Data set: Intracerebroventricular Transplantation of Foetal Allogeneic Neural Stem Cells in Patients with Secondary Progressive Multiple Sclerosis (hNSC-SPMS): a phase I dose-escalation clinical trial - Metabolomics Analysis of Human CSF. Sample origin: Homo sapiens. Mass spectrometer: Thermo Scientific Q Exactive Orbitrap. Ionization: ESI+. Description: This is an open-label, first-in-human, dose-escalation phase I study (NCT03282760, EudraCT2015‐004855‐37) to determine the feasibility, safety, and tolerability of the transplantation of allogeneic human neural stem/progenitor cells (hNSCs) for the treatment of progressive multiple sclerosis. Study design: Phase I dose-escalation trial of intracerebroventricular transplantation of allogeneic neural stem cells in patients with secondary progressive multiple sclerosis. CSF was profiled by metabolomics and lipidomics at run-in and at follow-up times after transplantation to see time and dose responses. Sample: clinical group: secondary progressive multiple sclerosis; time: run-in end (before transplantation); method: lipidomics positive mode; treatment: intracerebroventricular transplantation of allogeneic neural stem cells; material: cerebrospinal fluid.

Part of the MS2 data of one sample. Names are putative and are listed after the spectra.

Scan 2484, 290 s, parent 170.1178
170.1174	100	C9H16NO2+ (precursor)
153.1386	8
152.1077	13	C9H14NO+ (loss of H2O)
126.0915	42	C7H12NO+ (loss of C2H4O)
100.1126	8	C6H14N+ (loss of C3H2O2)
Scan 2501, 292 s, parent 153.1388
153.1386	100	C9H17N2+ (precursor)
124.0997	2
110.0840	2
83.0611	2	C4H7N2+ (loss of C5H10)
72.0815	1	C4H10N+ (loss of C5H7N)
Scan 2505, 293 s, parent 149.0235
149.0235	100	C8H5O3+ (precursor)
139.0780	13
121.0285	21	C7H5O2+ (loss of CO)
105.0340	11	C7H5O+ (loss of CO2)
Scan 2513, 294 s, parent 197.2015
197.2014	100	C12H25N2+ (precursor)
169.8606	11
127.1232	14	C7H15N2+ (loss of C5H10)
100.1128	26	C6H14N+ (loss of C6H11N)
71.0863	22	C5H11+
50.0619	9
Scan 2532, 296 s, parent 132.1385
132.1384	100	C7H18NO+ (precursor)
115.1358	9
114.1280	8	C7H16N+ (loss of H2O)
114.0917	4
100.1125	5	C6H14N+ (loss of CH4O)
90.0920	32	C4H12NO+ (loss of C3H6)
86.0971	82	C5H12N+ (loss of C2H6O)
72.0816	22	C4H10N+ (loss of C3H8O)
58.0660	7	C3H8N+ (loss of C4H10O)
Scan 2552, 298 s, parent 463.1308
369.7874	16
299.0615	100	C16H13NO3S+•
290.1448	17
285.0103	17
225.0425	44
223.0640	53
167.0560	18
135.1113	13
105.9359	14
97.0817	14
91.0579	64	C4H11S+
55.0221	11

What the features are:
2484 (170.1178): Ion formula C9H16NO2+; adduct and structure open.
2501 (153.1388): Ion formula C9H17N2+; adduct and structure open.
2505 (149.0235): Ion formula C8H5O3+; adduct and structure open. May be an in-source fragment.
2513 (197.2015): Ion formula C12H25N2+; adduct and structure open.
2532 (132.1385): Ion formula C7H18NO+; adduct and structure open.
2552 (463.1308): Ion formula C23H22F3N2O3S+; adduct and structure open.
